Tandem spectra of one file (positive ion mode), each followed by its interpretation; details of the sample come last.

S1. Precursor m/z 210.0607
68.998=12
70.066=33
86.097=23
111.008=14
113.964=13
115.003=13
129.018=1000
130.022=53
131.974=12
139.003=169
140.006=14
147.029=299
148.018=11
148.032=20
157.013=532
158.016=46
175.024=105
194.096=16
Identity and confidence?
Putatively Citric acid (C6H8O7, [M+NH4]+): O=C(O)CC(O)(CC(=O)O)C(=O)O. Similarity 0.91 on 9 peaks. It comes off at 3.7 min.
Fragment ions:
- 68.998 = C3HO2+ (loss of C3H11NO5)
- 111.008 = C5H3O3+ (loss of CH9NO4)
- 115.003 = C4H3O4+ (loss of C2H9NO3)
- 129.018 = C5H5O4+ (loss of CH7NO3)
- 147.029 = C5H7O5+ (loss of CH5NO2)
- 157.013 = C6H5O5+ (loss of 2 H2O + NH3)
- 175.024 = C6H7O6+ (loss of H2O + NH3)

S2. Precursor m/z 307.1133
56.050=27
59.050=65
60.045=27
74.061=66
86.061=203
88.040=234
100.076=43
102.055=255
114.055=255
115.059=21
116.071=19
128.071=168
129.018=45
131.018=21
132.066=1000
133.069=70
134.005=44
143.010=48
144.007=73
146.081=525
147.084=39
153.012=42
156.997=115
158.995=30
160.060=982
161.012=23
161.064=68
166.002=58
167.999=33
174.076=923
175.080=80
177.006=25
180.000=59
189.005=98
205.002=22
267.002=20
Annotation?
Ion C11H19N2O8+, likely [M+H]+ of C11H18N2O8; structure open. Estimated probability 0.97. It comes off at 4.6 min.
Fragment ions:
- 59.050 = C3H7O+
- 74.061 = C3H8NO+
- 86.061 = C4H8NO+
- 88.040 = C3H6NO2+
- 100.076 = C5H10NO+
- 102.055 = C4H8NO2+
- 114.055 = C5H8NO2+ (loss of C6H11NO6)
- 128.071 = C6H10NO2+ (loss of C5H9NO6)
- 129.018 = C5H5O4+ (loss of C6H14N2O4)
- 132.066 = C5H10NO3+ (loss of C6H9NO5)
- 146.081 = C6H12NO3+ (loss of C5H7NO5)
- 160.060 = C6H10NO4+ (loss of C5H9NO4)
- 174.076 = C7H12NO4+ (loss of C4H7NO4)
Structure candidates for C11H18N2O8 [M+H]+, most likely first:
- CC(C(=O)O)N(CCN(CC(=O)O)CC(=O)O)CC(=O)O, p=14%
- COC(=O)CN(CCN(CC(=O)O)CC(=O)O)CC(=O)O (in silico), p=4%
- CC(CN(CC(=O)O)CC(=O)O)N(CC(=O)O)CC(=O)O, p=3%
- something else, p=79%

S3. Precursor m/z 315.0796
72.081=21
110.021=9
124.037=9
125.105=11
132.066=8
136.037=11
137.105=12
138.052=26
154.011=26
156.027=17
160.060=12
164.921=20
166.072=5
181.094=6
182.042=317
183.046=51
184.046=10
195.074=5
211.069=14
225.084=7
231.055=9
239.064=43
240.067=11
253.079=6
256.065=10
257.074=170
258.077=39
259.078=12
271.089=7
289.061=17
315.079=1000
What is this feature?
C10H16N2O8, seen as [M+Na]+; assigned to EDTA, O=C(O)CN(CCN(CC(=O)O)CC(=O)O)CC(=O)O. Class: Carboxylic acids and derivatives. Estimated probability 0.91. It comes off at 2.7 min.
Fragment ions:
- 72.081 = C4H10N+
- 138.052 = C5H9NNaO2+ (loss of C5H7NO6)
- 154.011 = C4H5NNaO4+ (loss of C6H11NO4)
- 156.027 = C4H7NNaO4+ (loss of C6H9NO4)
- 182.042 = C6H9NNaO4+ (loss of C4H7NO4)
- 211.069 = C7H12N2NaO4+ (loss of C3H4O4)
- 315.079 = C10H16N2NaO8+ (precursor)
Structure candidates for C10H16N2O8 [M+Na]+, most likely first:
- EDTA, O=C(O)CN(CCN(CC(=O)O)CC(=O)O)CC(=O)O, p=91%
- something else, p=9%

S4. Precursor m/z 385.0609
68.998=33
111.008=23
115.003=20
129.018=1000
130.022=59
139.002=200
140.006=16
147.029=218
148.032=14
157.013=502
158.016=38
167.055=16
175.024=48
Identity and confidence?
The ion is C12H17O14+. Estimated probability 1.00. It comes off at 3.9 min.
Fragment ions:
- 129.018 = C5H5O4+
- 147.029 = C5H7O5+
- 157.013 = C6H5O5+
- 175.024 = C6H7O6+
Structure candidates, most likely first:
- Citric acid, O=C(O)CC(O)(CC(=O)O)C(=O)O as [2M+H]+, p=30%
- O=C(O)CC(O)(CC(=O)OC(C(=O)O)C(O)C(O)C(O)C(=O)O)C(=O)O as [M+H]+, p=15%
- 2-[(3R)-3,5,5-trihydroxy-2-oxooxolan-3-yl]acetic acid, O=C(O)CC1(O)CC(O)(O)OC1=O as [2M+H]+, p=4%
- something else, p=51%

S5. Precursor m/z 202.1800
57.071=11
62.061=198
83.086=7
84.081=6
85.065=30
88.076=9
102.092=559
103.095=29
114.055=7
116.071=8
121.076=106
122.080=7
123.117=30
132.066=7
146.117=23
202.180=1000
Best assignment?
Level 2: 4-Hydroxy-1-(2-hydroxyethyl)-2,2,6,6-tetramethylpiperidine | C11H23NO2 | [M+H]+ | CC1(C)CC(O)CC(C)(C)N1CCO A positional isomer or stereoisomer could give the same spectrum. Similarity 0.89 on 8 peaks. It comes off at 3.0 min.
Fragment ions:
- 62.061 = C2H8NO+ (loss of C9H16O)
- 83.086 = C6H11+ (loss of C5H13NO2)
- 84.081 = C5H10N+ tetrahydropyridinium (piperidine type)
- 85.065 = C5H9O+ (loss of C6H15NO)
- 88.076 = C4H10NO+ (loss of C7H14O)
- 102.092 = C5H12NO+ (loss of C6H12O)
- 123.117 = C9H15+ (loss of C2H9NO2)
- 146.117 = C7H16NO2+ (loss of C4H8)
- 202.180 = C11H24NO2+ (precursor)

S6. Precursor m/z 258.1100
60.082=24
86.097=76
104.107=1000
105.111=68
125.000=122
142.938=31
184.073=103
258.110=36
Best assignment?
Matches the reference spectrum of Glycero-3-phosphocholine. Formula C8H20NO6P, ion [M+H]+, structure C[N+](C)(C)CCOP(=O)([O-])OCC(O)CO. Isomers are not excluded. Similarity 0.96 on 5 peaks. It comes off at 2.8 min.
Fragment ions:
- 60.082 = C3H10N+ (loss of C5H11O6P)
- 86.097 = C5H12N+ (loss of C3H9O6P)
- 104.107 = C5H14NO+ (loss of C3H7O5P)
- 125.000 = C2H6O4P+ (loss of C6H15NO2)
- 184.073 = C5H15NO4P+ (loss of C3H6O2)
- 258.110 = C8H21NO6P+ (precursor)

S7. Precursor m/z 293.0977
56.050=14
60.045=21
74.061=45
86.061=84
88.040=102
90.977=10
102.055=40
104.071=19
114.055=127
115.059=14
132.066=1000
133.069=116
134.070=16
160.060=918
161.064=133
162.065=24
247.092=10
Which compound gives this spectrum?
C10H16N2O8, seen as [M+H]+. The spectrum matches EDTA, O=C(O)CN(CCN(CC(=O)O)CC(=O)O)CC(=O)O (MSI level 2). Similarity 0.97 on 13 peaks. It comes off at 2.8 min.
Fragment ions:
- 56.050 = C3H6N+
- 60.045 = C2H6NO+
- 74.061 = C3H8NO+
- 86.061 = C4H8NO+
- 88.040 = C3H6NO2+
- 102.055 = C4H8NO2+ (loss of C6H9NO6)
- 104.071 = C4H10NO2+ (loss of C6H7NO6)
- 114.055 = C5H8NO2+ (loss of C5H9NO6)
- 132.066 = C5H10NO3+ (loss of C5H7NO5)
- 160.060 = C6H10NO4+ (piece *CCN(CC(=O)O)CC(=O)O)

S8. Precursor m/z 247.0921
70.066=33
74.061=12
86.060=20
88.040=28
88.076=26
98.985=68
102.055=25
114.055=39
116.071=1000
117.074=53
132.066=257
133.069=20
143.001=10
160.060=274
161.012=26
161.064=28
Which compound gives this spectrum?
Ion formula probably C9H15N2O6+. Class: Carboxylic acids and derivatives. Estimated probability 0.76. It comes off at 3.2 min.
Fragment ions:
- 116.071 = C5H10NO2+ (loss of C4H5NO4)
- 132.066 = C5H10NO3+ (loss of C4H5NO3)
- 160.060 = C6H10NO4+ (loss of C3H5NO2)

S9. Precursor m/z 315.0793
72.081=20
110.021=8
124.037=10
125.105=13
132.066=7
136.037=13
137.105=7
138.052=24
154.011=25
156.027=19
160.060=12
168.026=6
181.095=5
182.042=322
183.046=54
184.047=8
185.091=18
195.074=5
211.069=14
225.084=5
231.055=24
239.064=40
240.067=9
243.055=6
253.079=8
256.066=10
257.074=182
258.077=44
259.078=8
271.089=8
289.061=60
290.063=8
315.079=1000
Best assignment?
C10H16N2O8, seen as [M+Na]+; assigned to EDTA, O=C(O)CN(CCN(CC(=O)O)CC(=O)O)CC(=O)O. Estimated probability 0.90. It comes off at 3.2 min.
Fragment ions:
- 72.081 = C4H10N+
- 136.037 = C5H7NNaO2+ (loss of C5H9NO6)
- 138.052 = C5H9NNaO2+ (loss of C5H7NO6)
- 154.011 = C4H5NNaO4+ (loss of C6H11NO4)
- 156.027 = C4H7NNaO4+ (loss of C6H9NO4)
- 182.042 = C6H9NNaO4+ (loss of C4H7NO4)
- 211.069 = C7H12N2NaO4+ (loss of C3H4O4)
- 315.079 = C10H16N2NaO8+ (precursor)
Structure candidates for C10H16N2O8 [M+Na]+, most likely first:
- EDTA, O=C(O)CN(CCN(CC(=O)O)CC(=O)O)CC(=O)O, p=90%
- something else, p=10%

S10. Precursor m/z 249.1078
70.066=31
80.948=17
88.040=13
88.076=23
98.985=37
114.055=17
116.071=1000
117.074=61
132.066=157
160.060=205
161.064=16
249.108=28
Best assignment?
Ion C9H17N2O6+, likely [M+H]+ of C9H16N2O6; structure open. Class: Carboxylic acids and derivatives. Estimated probability 0.99. It comes off at 2.9 min.
Fragment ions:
- 116.071 = C5H10NO2+ (loss of C4H7NO4)
- 132.066 = C5H10NO3+ (loss of C4H7NO3)
- 160.060 = C6H10NO4+ (loss of C3H7NO2)
- 249.108 = C9H17N2O6+ (precursor)
Structure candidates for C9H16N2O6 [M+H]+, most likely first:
- 2-[2-[bis(carboxymethyl)amino]ethyl-methylamino]acetic acid, CN(CCN(CC(=O)O)CC(=O)O)CC(=O)O, p=49%
- CC(NCCN(CC(=O)O)CC(=O)O)C(=O)O (in silico), p=6%
- something else, p=45%

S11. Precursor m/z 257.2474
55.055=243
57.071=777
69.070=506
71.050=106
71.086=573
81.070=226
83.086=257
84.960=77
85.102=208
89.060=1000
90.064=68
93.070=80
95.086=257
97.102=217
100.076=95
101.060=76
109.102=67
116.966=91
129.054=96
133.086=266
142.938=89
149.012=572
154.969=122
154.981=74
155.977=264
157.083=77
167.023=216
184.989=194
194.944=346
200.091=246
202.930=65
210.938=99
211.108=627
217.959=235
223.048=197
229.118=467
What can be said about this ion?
The ion is C16H33O2+. Estimated probability 0.99. It comes off at 6.2 min.
Fragment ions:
- 55.055 = C4H7+
- 57.071 = C4H9+
- 69.070 = C5H9+ (loss of C11H24O2)
- 71.050 = C4H7O+ (loss of C12H26O)
- 71.086 = C5H11+ (loss of C11H22O2)
- 81.070 = C6H9+ (loss of C10H24O2)
- 83.086 = C6H11+ (loss of C10H22O2)
- 85.102 = C6H13+ (loss of C10H20O2)
- 93.070 = C7H9+ (loss of C9H24O2)
- 95.086 = C7H11+ (loss of C9H22O2)
- 97.102 = C7H13+ (loss of C9H20O2)
- 101.060 = C5H9O2+ (loss of C11H24)
- 109.102 = C8H13+ (loss of C8H20O2)

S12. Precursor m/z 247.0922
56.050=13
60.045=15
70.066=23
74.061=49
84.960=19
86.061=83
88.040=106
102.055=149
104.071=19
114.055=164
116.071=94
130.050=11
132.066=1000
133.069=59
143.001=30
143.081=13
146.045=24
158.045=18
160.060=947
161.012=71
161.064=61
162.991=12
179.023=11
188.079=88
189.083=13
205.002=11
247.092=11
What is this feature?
The ion is C9H15N2O6+. Estimated probability 1.00. It comes off at 4.2 min.
Fragment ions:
- 74.061 = C3H8NO+ (loss of C6H7NO5)
- 86.061 = C4H8NO+ (loss of C5H7NO5)
- 88.040 = C3H6NO2+ (loss of C6H9NO4)
- 102.055 = C4H8NO2+ (loss of C5H7NO4)
- 114.055 = C5H8NO2+ (loss of C4H7NO4)
- 116.071 = C5H10NO2+ (loss of C4H5NO4)
- 132.066 = C5H10NO3+ (loss of C4H5NO3)
- 160.060 = C6H10NO4+ (loss of C3H5NO2)
- 247.092 = C9H15N2O6+ (precursor)
Structure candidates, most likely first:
- O=C(O)CN(CO)CCN(CC(=O)O)CC(=O)O as [M+H-H2O]+, p=17%
- C=[N+](CCN(CC(=O)O)CC(=O)O)CC(=O)O as [M]+, p=6%
- something else, p=77%

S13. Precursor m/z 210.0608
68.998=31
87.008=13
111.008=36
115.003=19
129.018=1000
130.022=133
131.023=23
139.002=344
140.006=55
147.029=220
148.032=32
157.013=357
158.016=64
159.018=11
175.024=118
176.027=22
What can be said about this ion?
Neutral formula C6H8O7 ([M+NH4]+); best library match Citric acid, SMILES O=C(O)CC(O)(CC(=O)O)C(=O)O. Stereochemistry is not determined. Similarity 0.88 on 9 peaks. It comes off at 3.0 min.
Fragment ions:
- 68.998 = C3HO2+ (loss of C3H11NO5)
- 87.008 = C3H3O3+ (loss of C3H9NO4)
- 111.008 = C5H3O3+ (loss of CH9NO4)
- 115.003 = C4H3O4+ (loss of C2H9NO3)
- 129.018 = C5H5O4+ (loss of CH7NO3)
- 147.029 = C5H7O5+ (loss of CH5NO2)
- 157.013 = C6H5O5+ (loss of 2 H2O + NH3)
- 175.024 = C6H7O6+ (loss of H2O + NH3)

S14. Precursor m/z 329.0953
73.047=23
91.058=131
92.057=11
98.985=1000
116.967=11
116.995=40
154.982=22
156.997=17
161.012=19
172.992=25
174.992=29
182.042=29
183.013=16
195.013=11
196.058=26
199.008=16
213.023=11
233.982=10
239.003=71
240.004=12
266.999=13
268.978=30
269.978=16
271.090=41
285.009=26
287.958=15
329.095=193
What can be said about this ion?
Ion C11H18N2NaO8+, likely [M+Na]+ of C11H18N2O8; structure open. This ion alone may not settle the call. Estimated probability 0.93. It comes off at 4.7 min.

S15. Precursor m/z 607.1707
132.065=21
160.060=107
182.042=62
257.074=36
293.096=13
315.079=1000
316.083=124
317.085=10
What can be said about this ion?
The ion is C20H32N4NaO16+. Estimated probability 0.97. It comes off at 2.9 min.
Fragment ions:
- 160.060 = C6H10NO4+
- 315.079 = C7H15N4O10+

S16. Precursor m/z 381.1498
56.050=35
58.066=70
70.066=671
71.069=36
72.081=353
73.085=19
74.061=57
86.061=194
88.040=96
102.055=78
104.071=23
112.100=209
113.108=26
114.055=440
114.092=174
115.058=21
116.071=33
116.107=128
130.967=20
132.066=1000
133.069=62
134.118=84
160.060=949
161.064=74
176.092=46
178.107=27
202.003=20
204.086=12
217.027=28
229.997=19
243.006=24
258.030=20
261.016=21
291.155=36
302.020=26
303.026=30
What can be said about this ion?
[M+H]+, C14H24N2O10, O=C(O)CN(CCOCCOCCN(CC(=O)O)CC(=O)O)CC(=O)O, EGTA [level 2]. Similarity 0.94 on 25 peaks. It comes off at 3.7 min.
Fragment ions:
- 56.050 = C3H6N+
- 58.066 = C3H8N+
- 70.066 = C4H8N+
- 72.081 = C4H10N+
- 74.061 = C3H8NO+
- 86.061 = C4H8NO+
- 88.040 = C3H6NO2+
- 102.055 = C4H8NO2+
- 104.071 = C4H10NO2+
- 114.055 = C5H8NO2+
- 114.092 = C6H12NO+
- 116.071 = C5H10NO2+
- 116.107 = C6H14NO+
- 132.066 = C5H10NO3+
- 134.118 = C6H16NO2+
- 160.060 = C6H10NO4+ (piece *CCN(CC(=O)O)CC(=O)O)
- 176.092 = C7H14NO4+
- 178.107 = C7H16NO4+

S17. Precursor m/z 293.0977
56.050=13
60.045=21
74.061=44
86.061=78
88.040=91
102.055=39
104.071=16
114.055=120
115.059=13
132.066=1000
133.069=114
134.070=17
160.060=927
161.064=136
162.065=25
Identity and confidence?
Level 2: EDTA | C10H16N2O8 | [M+H]+ | O=C(O)CN(CCN(CC(=O)O)CC(=O)O)CC(=O)O. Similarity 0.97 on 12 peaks. It comes off at 3.3 min.
Fragment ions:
- 56.050 = C3H6N+
- 60.045 = C2H6NO+
- 74.061 = C3H8NO+
- 86.061 = C4H8NO+
- 88.040 = C3H6NO2+
- 102.055 = C4H8NO2+ (loss of C6H9NO6)
- 104.071 = C4H10NO2+ (loss of C6H7NO6)
- 114.055 = C5H8NO2+ (loss of C5H9NO6)
- 132.066 = C5H10NO3+ (loss of C5H7NO5)
- 160.060 = C6H10NO4+ (piece *CCN(CC(=O)O)CC(=O)O)

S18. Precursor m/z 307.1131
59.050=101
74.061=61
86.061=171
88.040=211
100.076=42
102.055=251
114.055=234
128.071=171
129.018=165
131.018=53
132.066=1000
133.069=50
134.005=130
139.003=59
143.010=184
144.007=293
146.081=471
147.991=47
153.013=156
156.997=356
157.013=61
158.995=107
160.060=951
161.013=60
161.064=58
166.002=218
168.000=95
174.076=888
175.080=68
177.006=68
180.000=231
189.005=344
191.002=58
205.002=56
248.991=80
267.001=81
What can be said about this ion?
Ion C11H19N2O8+, likely [M+H]+ of C11H18N2O8; structure open. Estimated probability 0.92. It comes off at 3.2 min.
Fragment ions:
- 59.050 = C3H7O+
- 74.061 = C3H8NO+
- 86.061 = C4H8NO+
- 88.040 = C3H6NO2+
- 100.076 = C5H10NO+
- 102.055 = C4H8NO2+
- 114.055 = C5H8NO2+ (loss of C6H11NO6)
- 128.071 = C6H10NO2+ (loss of C5H9NO6)
- 129.018 = C5H5O4+ (loss of C6H14N2O4)
- 132.066 = C5H10NO3+ (loss of C6H9NO5)
- 143.010 = C4H3N2O4+ (loss of C7H16O4)
- 146.081 = C6H12NO3+ (loss of C5H7NO5)
- 160.060 = C6H10NO4+ (loss of C5H9NO4)
- 174.076 = C7H12NO4+ (loss of C4H7NO4)
Structure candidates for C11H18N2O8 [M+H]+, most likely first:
- CC(C(=O)O)N(CCN(CC(=O)O)CC(=O)O)CC(=O)O, p=14%
- COC(=O)CN(CCN(CC(=O)O)CC(=O)O)CC(=O)O (in silico), p=4%
- CC(CN(CC(=O)O)CC(=O)O)N(CC(=O)O)CC(=O)O, p=3%
- something else, p=79%

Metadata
Organism: Theonella swinhoei
Mass spectrometer: Q Exactive
Preparation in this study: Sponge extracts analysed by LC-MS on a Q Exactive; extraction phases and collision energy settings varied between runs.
Dataset: Theonella swinhoei (white chemotype)
